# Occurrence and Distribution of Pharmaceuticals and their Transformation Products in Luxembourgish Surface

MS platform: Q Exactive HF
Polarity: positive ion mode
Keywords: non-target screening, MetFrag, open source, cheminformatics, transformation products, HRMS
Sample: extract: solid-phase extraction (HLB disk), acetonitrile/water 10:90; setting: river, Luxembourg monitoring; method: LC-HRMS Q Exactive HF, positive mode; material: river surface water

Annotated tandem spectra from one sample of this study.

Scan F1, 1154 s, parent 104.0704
[56.0496,100] <C3H6N+ (loss of CH4O2)>,
[58.0651,26] <C3H8N+ (loss of CH2O2)>,
[60.0808,9] <C3H10N+ (loss of CO2)>,
[72.0442,10] <C3H6NO+ (loss of CH4O)>,
[74.0599,8] <C3H8NO+ (loss of CH2O)>,
[76.0755,6] <C3H10NO+ (loss of CO)>,
[86.0599,9] <C4H8NO+ (loss of H2O)>,
[87.0679,3],
[104.0704,31] <C4H10NO2+ (precursor)>
-> The ion is C4H10NO2+.

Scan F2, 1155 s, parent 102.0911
[56.0495,3] <C3H6N+ (loss of C2H6O)>,
[58.0652,13] <C3H8N+ (loss of C2H4O)>,
[72.0806,5] <C4H10N+ (loss of CH2O)>,
[74.0599,15] <C3H8NO+ (loss of C2H4)>,
[74.0963,25] <C4H12N+ (loss of CO)>,
[102.0912,100] <C5H12NO+ (precursor)>
-> The ion is C5H12NO+.

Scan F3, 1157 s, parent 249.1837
[81.0698,7] <C6H9+ (loss of C10H16O2)>,
[95.0854,12] <C7H11+ (loss of C9H14O2)>,
[109.1010,9] <C8H13+ (loss of C8H12O2)>,
[121.1009,8] <C9H13+ (loss of C7H12O2)>,
[133.1010,12] <C10H13+ (loss of C6H12O2)>,
[135.1166,6] <C10H15+ (loss of C6H10O2)>,
[147.1167,10] <C11H15+ (loss of C5H10O2)>,
[150.0675,13] <C9H10O2+•>,
[161.0958,73] <C11H13O+ (loss of C5H12O)>,
[161.1323,6] <C12H17+ (loss of C4H8O2)>,
[175.1479,9] <C13H19+ (loss of C3H6O2)>,
[189.1271,6] <C13H17O+ (loss of C3H8O)>,
[189.1633,27] <C14H21+ (loss of C2H4O2)>,
[193.1220,10] <C12H17O2+ (loss of C4H8)>,
[203.1791,25] <C15H23+ (loss of CH2O2)>,
[213.1632,9] <C16H21+ (loss of 2 H2O)>,
[231.1738,63] <C16H23O+ (loss of H2O)>,
[249.1842,100] <C16H25O2+ (precursor)>
-> The ion is C16H25O2+.

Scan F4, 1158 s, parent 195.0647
[89.0596,16],
[133.0858,4],
[163.0387,100] <C9H7O3+ (loss of CH4O)>
-> Likely formula C10H10O4 ([M+H]+, ion C10H11O4+). Likely class: Benzene and substituted derivatives.
Chance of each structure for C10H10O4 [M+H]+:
  Dimethyl phthalate, COC(=O)c1ccccc1C(=O)OC, p=30%
  something else, p=70%

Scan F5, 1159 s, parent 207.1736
[80.9477,5],
[81.0697,4] <C6H9+ (loss of C8H14O)>,
[83.0491,3] <C5H7O+ (loss of C9H16)>,
[95.0854,6] <C7H11+ (loss of C7H12O)>,
[107.0852,4] <C8H11+ (loss of C6H12O)>,
[109.1009,3] <C8H13+ (loss of C6H10O)>,
[119.0853,4] <C9H11+ (loss of C5H12O)>,
[123.0802,4] <C8H11O+ (loss of C6H12)>,
[133.1010,5] <C10H13+ (loss of C4H10O)>,
[137.0958,3] <C9H13O+ (loss of C5H10)>,
[137.1322,3] <C10H17+ (loss of C4H6O)>,
[147.1167,9] <C11H15+ (loss of C3H8O)>,
[149.0957,3] <C10H13O+ (loss of C4H10)>,
[149.1324,4] <C11H17+ (loss of C3H6O)>,
[161.1320,7] <C12H17+ (loss of C2H6O)>,
[189.1270,4],
[189.1634,13] <C14H21+ (loss of H2O)>,
[207.1739,100] <C14H23O+ (precursor)>
-> The ion is C14H23O+.

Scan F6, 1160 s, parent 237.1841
[57.0700,8] <C4H9+ (loss of C11H16O2)>,
[81.0698,5] <C6H9+ (loss of C9H16O2)>,
[83.0854,19] <C6H11+ (loss of C9H14O2)>,
[95.0854,8] <C7H11+ (loss of C8H14O2)>,
[97.1012,6] <C7H13+ (loss of C8H12O2)>,
[109.1010,7] <C8H13+ (loss of C7H12O2)>,
[121.1009,9] <C9H13+ (loss of C6H12O2)>,
[123.1167,11] <C9H15+ (loss of C6H10O2)>,
[125.0960,10] <C8H13O+ (loss of C7H12O)>,
[135.1165,9] <C10H15+ (loss of C5H10O2)>,
[139.1115,4] <C9H15O+ (loss of C6H10O)>,
[149.1320,5] <C11H17+ (loss of C4H8O2)>,
[153.0907,28] <C9H13O2+ (loss of C6H12)>,
[177.1633,12] <C13H21+ (loss of C2H4O2)>,
[181.1218,10] <C11H17O2+ (loss of C4H8)>,
[191.1788,11] <C14H23+ (loss of CH2O2)>,
[219.1740,8] <C15H23O+ (loss of H2O)>,
[237.1843,100] <C15H25O2+ (precursor)>
-> The ion is C15H25O2+.

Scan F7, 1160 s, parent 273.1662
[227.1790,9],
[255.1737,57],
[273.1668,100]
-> No annotation.

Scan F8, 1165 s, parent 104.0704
[56.0496,100] <C3H6N+ (loss of CH4O2)>,
[57.0336,6] <C3H5O+ (loss of CH5NO)>,
[57.9128,3],
[58.0652,25] <C3H8N+ (loss of CH2O2)>,
[60.0808,15] <C3H10N+ (loss of CO2)>,
[72.0443,13] <C3H6NO+ (loss of CH4O)>,
[74.0600,8] <C3H8NO+ (loss of CH2O)>,
[76.0756,5] <C3H10NO+ (loss of CO)>,
[79.8982,3],
[86.0599,17] <C4H8NO+ (loss of H2O)>,
[90.0598,6],
[104.0705,37] <C4H10NO2+ (precursor)>
-> The ion is C4H10NO2+.

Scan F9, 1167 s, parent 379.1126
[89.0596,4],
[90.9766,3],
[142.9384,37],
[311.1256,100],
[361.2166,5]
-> No annotation.

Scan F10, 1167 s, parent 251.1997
[59.0492,18] <C3H7O+ (loss of C13H20O)>,
[81.0698,13] <C6H9+ (loss of C10H18O2)>,
[95.0855,23] <C7H11+ (loss of C9H16O2)>,
[98.9841,15],
[109.1011,25] <C8H13+ (loss of C8H14O2)>,
[121.1012,13] <C9H13+ (loss of C7H14O2)>,
[123.1167,15] <C9H15+ (loss of C7H12O2)>,
[135.1166,15] <C10H15+ (loss of C6H12O2)>,
[167.0852,13],
[191.1791,100] <C14H23+ (loss of C2H4O2)>,
[195.0804,17],
[195.1143,81],
[215.1791,19] <C16H23+ (loss of 2 H2O)>,
[219.0480,18],
[223.0750,20],
[223.1459,27],
[233.1897,42] <C16H25O+ (loss of H2O)>,
[251.2001,56] <C16H27O2+ (precursor)>
-> Likely formula C16H26O2 ([M+H]+, ion C16H27O2+).
Chance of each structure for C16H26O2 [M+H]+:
  Sclareolide, CC1(C)CCCC2(C)C1CCC1(C)OC(=O)CC12, p=36%
  CC1CCC2=C(CCCC2(C)C)C1(C)CC(=O)O, p=6%
  CC1CCC2C(C)(C)CCCC23OC(=O)CC13C, p=5%
  CC1CCC2C(C)(C)CCCC23CC(=O)OC13C, p=5%
  CC1CC2C(C)(C)CCCC2(C)C2CC(=O)OC12, p=4%
  something else, p=44%

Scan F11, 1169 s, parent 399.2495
[55.0543,28] <C4H7+>,
[57.0700,100] <C4H9+>,
[59.0493,8] <C3H7O+>,
[83.0853,39] <C6H11+>,
[95.0855,7],
[98.9841,11] <H4O4P+>,
[101.0960,85] <C6H13O+>,
[109.1014,4],
[124.9997,5] <C2H6O4P+>,
[143.0103,22] <C2H8O5P+>,
[199.0726,74] <C6H16O5P+>,
[299.1608,7] <C12H28O6P+ (loss of C6H12O)>,
[335.2375,4],
[367.1303,19],
[367.2242,5],
[381.2417,7],
[381.2778,8],
[399.2492,73] <C18H40O7P+ (precursor)>
-> [M+H]+, C18H39O7P, CCCCOCCOP(=O)(OCCOCCCC)OCCOCCCC, Tri(butoxyethyl)phosphate [level 2]. Class: Organic phosphoric acids and derivatives.

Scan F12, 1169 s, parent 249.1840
[69.0698,7] <C5H9+ (loss of C11H16O2)>,
[95.0854,8] <C7H11+ (loss of C9H14O2)>,
[109.1012,9] <C8H13+ (loss of C8H12O2)>,
[119.0854,7] <C9H11+ (loss of C7H14O2)>,
[121.1010,9] <C9H13+ (loss of C7H12O2)>,
[133.1011,12] <C10H13+ (loss of C6H12O2)>,
[135.1167,7] <C10H15+ (loss of C6H10O2)>,
[147.1166,9] <C11H15+ (loss of C5H10O2)>,
[150.0673,9] <C9H10O2+•>,
[161.0958,71] <C11H13O+ (loss of C5H12O)>,
[161.1325,7] <C12H17+ (loss of C4H8O2)>,
[175.1477,9] <C13H19+ (loss of C3H6O2)>,
[189.1636,28] <C14H21+ (loss of C2H4O2)>,
[193.1223,7] <C12H17O2+ (loss of C4H8)>,
[203.1791,22] <C15H23+ (loss of CH2O2)>,
[213.1633,8] <C16H21+ (loss of 2 H2O)>,
[231.1738,70] <C16H23O+ (loss of H2O)>,
[249.1842,100] <C16H25O2+ (precursor)>
-> The ion is C16H25O2+.

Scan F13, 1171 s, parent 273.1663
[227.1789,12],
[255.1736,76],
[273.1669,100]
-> No confident match or formula.

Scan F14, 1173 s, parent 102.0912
[56.0496,2] <C3H6N+ (loss of C2H6O)>,
[57.0699,2] <C4H9+ (loss of CH3NO)>,
[58.0652,13] <C3H8N+ (loss of C2H4O)>,
[72.0807,5] <C4H10N+ (loss of CH2O)>,
[74.0599,17] <C3H8NO+ (loss of C2H4)>,
[74.0963,29] <C4H12N+ (loss of CO)>,
[102.0913,100] <C5H12NO+ (precursor)>
-> The ion is C5H12NO+.

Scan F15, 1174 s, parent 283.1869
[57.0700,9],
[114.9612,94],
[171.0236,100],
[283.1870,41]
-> No confident match or formula.

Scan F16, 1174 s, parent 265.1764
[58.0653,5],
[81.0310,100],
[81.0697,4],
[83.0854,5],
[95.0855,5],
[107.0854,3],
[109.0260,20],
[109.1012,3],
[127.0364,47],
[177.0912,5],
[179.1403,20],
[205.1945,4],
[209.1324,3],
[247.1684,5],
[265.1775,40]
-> Unknown.

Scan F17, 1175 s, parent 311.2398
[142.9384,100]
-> Unassigned.

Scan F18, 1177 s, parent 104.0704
[52.0517,3],
[56.0496,100] <C3H6N+ (loss of CH4O2)>,
[58.0652,26] <C3H8N+ (loss of CH2O2)>,
[60.0808,24] <C3H10N+ (loss of CO2)>,
[72.0443,12] <C3H6NO+ (loss of CH4O)>,
[74.0598,5] <C3H8NO+ (loss of CH2O)>,
[86.0599,10] <C4H8NO+ (loss of H2O)>,
[87.0673,4],
[90.0596,4],
[104.0704,31] <C4H10NO2+ (precursor)>
-> The ion is C4H10NO2+.

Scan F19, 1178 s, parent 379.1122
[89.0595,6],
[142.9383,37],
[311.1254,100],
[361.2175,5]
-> No annotation.

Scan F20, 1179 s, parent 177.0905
[59.0492,2],
[91.0539,4] <C7H7+ (loss of C4H6O2)>,
[95.0853,2] <C7H11+ (loss of C4H2O2)>,
[102.9481,2],
[107.0854,3] <C8H11+ (loss of C3H2O2)>,
[116.9633,2],
[117.0698,2],
[119.0853,51] <C9H11+ (loss of C2H2O2)>,
[121.1010,4] <C9H13+ (loss of C2O2)>,
[129.0696,3] <C10H9+ (loss of CH4O2)>,
[135.1166,3],
[147.0801,49] <C10H11O+ (loss of CH2O)>,
[149.0228,3],
[149.0594,34] <C9H9O2+ (loss of C2H4)>,
[149.0961,2],
[159.0801,2] <C11H11O+ (loss of H2O)>,
[159.1167,3],
[177.0907,100] <C11H13O2+ (precursor)>
-> The ion is C11H13O2+. Likely class: Benzodioxoles.

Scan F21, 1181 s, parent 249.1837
[69.0698,6] <C5H9+ (loss of C11H16O2)>,
[95.0854,7] <C7H11+ (loss of C9H14O2)>,
[109.1012,7] <C8H13+ (loss of C8H12O2)>,
[119.0853,9] <C9H11+ (loss of C7H14O2)>,
[121.1011,8] <C9H13+ (loss of C7H12O2)>,
[133.1009,11] <C10H13+ (loss of C6H12O2)>,
[147.1165,10] <C11H15+ (loss of C5H10O2)>,
[150.0672,10] <C9H10O2+•>,
[161.0958,78] <C11H13O+ (loss of C5H12O)>,
[165.1273,7] <C11H17O+ (loss of C5H8O)>,
[175.1478,10] <C13H19+ (loss of C3H6O2)>,
[189.1634,23] <C14H21+ (loss of C2H4O2)>,
[191.1424,7] <C13H19O+ (loss of C3H6O)>,
[193.1219,9] <C12H17O2+ (loss of C4H8)>,
[203.1786,15] <C15H23+ (loss of CH2O2)>,
[207.1166,7],
[231.1738,71] <C16H23O+ (loss of H2O)>,
[249.1842,100] <C16H25O2+ (precursor)>
-> The ion is C16H25O2+.

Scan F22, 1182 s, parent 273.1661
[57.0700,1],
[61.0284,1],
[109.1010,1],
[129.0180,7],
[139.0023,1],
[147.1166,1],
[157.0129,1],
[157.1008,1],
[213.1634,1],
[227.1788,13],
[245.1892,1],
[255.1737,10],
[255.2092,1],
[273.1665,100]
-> No annotation.

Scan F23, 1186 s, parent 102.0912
[56.0496,1] <C3H6N+ (loss of C2H6O)>,
[58.0652,12] <C3H8N+ (loss of C2H4O)>,
[72.0807,4] <C4H10N+ (loss of CH2O)>,
[74.0599,12] <C3H8NO+ (loss of C2H4)>,
[74.0963,26] <C4H12N+ (loss of CO)>,
[85.0283,1],
[102.0912,100] <C5H12NO+ (precursor)>
-> The ion is C5H12NO+.

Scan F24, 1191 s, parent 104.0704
[56.0496,100] <C3H6N+ (loss of CH4O2)>,
[57.0335,7] <C3H5O+ (loss of CH5NO)>,
[58.0652,31] <C3H8N+ (loss of CH2O2)>,
[60.0808,34] <C3H10N+ (loss of CO2)>,
[62.0652,4],
[72.0442,11] <C3H6NO+ (loss of CH4O)>,
[74.0600,5] <C3H8NO+ (loss of CH2O)>,
[76.0756,4] <C3H10NO+ (loss of CO)>,
[86.0599,15] <C4H8NO+ (loss of H2O)>,
[87.0680,5],
[90.0596,5],
[102.0635,3],
[104.0705,32]
-> The ion is C4H10NO2+.

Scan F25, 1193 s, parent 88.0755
[58.0651,1],
[60.0808,1] <C3H10N+ (loss of CO)>,
[70.0650,22] <C4H8N+ (loss of H2O)>,
[71.0603,1],
[88.0756,100] <C4H10NO+ (precursor)>
-> Likely formula C4H9NO ([M+H]+, ion C4H10NO+).
Chance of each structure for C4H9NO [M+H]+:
  Morpholine, C1COCCN1, p=32%
  2-(1-Aziridinyl)ethanol, OCCN1CC1, p=9%
  Dimethylacetamide, CC(=O)N(C)C, p=4%
  something else, p=55%

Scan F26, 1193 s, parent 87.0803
[55.0543,100] <C4H7+ (loss of CH4O)>,
[59.0491,4],
[69.0698,19] <C5H9+ (loss of H2O)>,
[87.0803,72] <C5H11O+ (precursor)>
-> Likely formula C5H10O ([M+H]+, ion C5H11O+). Likely class: Organooxygen compounds.
Chance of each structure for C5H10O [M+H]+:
  Pentanal, CCCCC=O, p=6%
  2-Pentanone, CCCC(C)=O, p=5%
  Isovaleraldehyde, CC(C)CC=O, p=5%
  something else, p=84%

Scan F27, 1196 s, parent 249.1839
[95.0854,7] <C7H11+ (loss of C9H14O2)>,
[109.1011,9] <C8H13+ (loss of C8H12O2)>,
[119.0852,8] <C9H11+ (loss of C7H14O2)>,
[133.1010,12] <C10H13+ (loss of C6H12O2)>,
[147.1166,9] <C11H15+ (loss of C5H10O2)>,
[150.0673,11] <C9H10O2+•>,
[161.0958,100] <C11H13O+ (loss of C5H12O)>,
[165.1271,11] <C11H17O+ (loss of C5H8O)>,
[175.1480,11] <C13H19+ (loss of C3H6O2)>,
[176.1196,9],
[189.1273,9] <C13H17O+ (loss of C3H8O)>,
[189.1633,17] <C14H21+ (loss of C2H4O2)>,
[191.1424,7] <C13H19O+ (loss of C3H6O)>,
[193.1221,8] <C12H17O2+ (loss of C4H8)>,
[203.1791,14] <C15H23+ (loss of CH2O2)>,
[231.1371,8],
[231.1738,78] <C16H23O+ (loss of H2O)>,
[249.1842,89] <C16H25O2+ (precursor)>
-> The ion is C16H25O2+.

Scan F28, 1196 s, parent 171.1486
[55.0545,1],
[57.0699,9] <C4H9+ (loss of C5H10N2O)>,
[69.0698,2] <C5H9+ (loss of C4H10N2O)>,
[72.0442,14] <C3H6NO+ (loss of C6H13N)>,
[73.0283,5],
[83.0854,4] <C6H11+ (loss of C3H8N2O)>,
[87.0440,3],
[89.0708,36] <C3H9N2O+ (loss of C6H10)>,
[101.0595,1],
[110.9566,2],
[114.9610,10],
[127.9636,3],
[129.0698,2],
[129.9794,2],
[143.0853,3],
[156.0929,3],
[157.0181,2],
[171.1488,100] <C9H19N2O+ (precursor)>
-> Likely formula C9H18N2O ([M+H]+, ion C9H19N2O+).
Chance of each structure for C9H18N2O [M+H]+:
  3-Cyclohexyl-1,1-dimethylurea, CN(C)C(=O)NC1CCCCC1, p=31%
  something else, p=69%

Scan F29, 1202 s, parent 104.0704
[56.0496,100] <C3H6N+ (loss of CH4O2)>,
[57.0336,4],
[58.0651,23] <C3H8N+ (loss of CH2O2)>,
[60.0808,28] <C3H10N+ (loss of CO2)>,
[72.0443,15] <C3H6NO+ (loss of CH4O)>,
[74.0599,8] <C3H8NO+ (loss of CH2O)>,
[76.0754,5] <C3H10NO+ (loss of CO)>,
[77.0212,4],
[80.9655,3],
[84.9125,3],
[84.9486,3],
[86.0599,12] <C4H8NO+ (loss of H2O)>,
[86.0962,4],
[87.0677,4],
[104.0704,25] <C4H10NO2+ (precursor)>
-> The ion is C4H10NO2+.
